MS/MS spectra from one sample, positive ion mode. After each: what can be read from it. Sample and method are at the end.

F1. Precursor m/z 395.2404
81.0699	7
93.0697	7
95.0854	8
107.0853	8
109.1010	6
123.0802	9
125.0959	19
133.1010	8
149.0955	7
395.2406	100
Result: Fragments: 123.0802 C8H11O+, 107.0853 C8H11+, 95.0854 C7H11+. Level 4: C22H34O6 | [M+H]+. Observed at 4.9 min.

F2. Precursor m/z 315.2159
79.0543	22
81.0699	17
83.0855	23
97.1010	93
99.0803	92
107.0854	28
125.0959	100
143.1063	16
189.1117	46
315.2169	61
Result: Peaks explained: 189.1117 C9H17O4+, 99.0803 C6H11O+, 97.1010 C7H13+. Tentative composition C17H31O5+. Observed at 5.1 min.

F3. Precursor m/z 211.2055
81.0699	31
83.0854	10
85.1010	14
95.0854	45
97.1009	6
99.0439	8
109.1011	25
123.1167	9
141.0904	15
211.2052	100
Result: Fragment formulas: 109.1011 C8H13+, 95.0854 C7H11+, 85.1010 C6H13+, 81.0699 C6H9+. Composition C14H27O+; not identified further. Observed at 5.8 min.

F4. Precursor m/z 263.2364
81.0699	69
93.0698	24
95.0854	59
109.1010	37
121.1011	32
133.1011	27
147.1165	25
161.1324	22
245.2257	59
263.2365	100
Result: Main product ions: 245.2257 C18H29+, 109.1010 C8H13+, 95.0854 C7H11+, 81.0699 C6H9+. Composition C18H31O+; not identified further. Likely class: Fatty Acyls. Observed at 6.6 min.

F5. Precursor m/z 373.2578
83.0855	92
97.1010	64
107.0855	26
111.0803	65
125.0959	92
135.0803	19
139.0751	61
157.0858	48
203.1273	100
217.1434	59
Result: Assigned ions: 203.1273 C10H19O4+, 83.0855 C6H11+. Likely formula C20H36O6 ([M+H]+, ion C20H37O6+). Likely class: Fatty Acyls. Observed at 6.6 min.

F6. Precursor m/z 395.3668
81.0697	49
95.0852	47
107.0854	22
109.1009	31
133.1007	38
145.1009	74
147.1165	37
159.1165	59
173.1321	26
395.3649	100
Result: Fragment formulas: 159.1165 C12H15+, 147.1165 C11H15+, 145.1009 C11H13+, 133.1007 C10H13+, 95.0852 C7H11+, 81.0697 C6H9+. Composition C29H47+; not identified further. Likely class: Steroids and steroid derivatives. Observed at 7.1 min.

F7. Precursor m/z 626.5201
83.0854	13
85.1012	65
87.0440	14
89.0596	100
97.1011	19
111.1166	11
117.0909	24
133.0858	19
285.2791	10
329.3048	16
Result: Peaks explained: 117.0909 C6H13O2+, 97.1011 C7H13+, 85.1012 C6H13+. Likely formula C33H68O9 ([M+NH4]+, ion C33H72NO9+). Likely class: Organooxygen compounds. Observed at 7.9 min.

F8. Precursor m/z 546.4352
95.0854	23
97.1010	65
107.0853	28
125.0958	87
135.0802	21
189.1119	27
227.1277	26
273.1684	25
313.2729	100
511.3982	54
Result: Main product ions: 313.2729 C19H37O3+, 97.1010 C7H13+. Composition C30H60NO7+; not identified further. Likely class: Glycerolipids. Observed at 8.4 min.

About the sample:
Study organism: Homo sapiens
Instrument: Q Exactive
Preparation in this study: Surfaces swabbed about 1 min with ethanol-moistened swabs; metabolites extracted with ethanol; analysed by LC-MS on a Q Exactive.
Material: surface swab
Setting: house
Extract: ethanol
Data set: Homechem LCMS data
Accession: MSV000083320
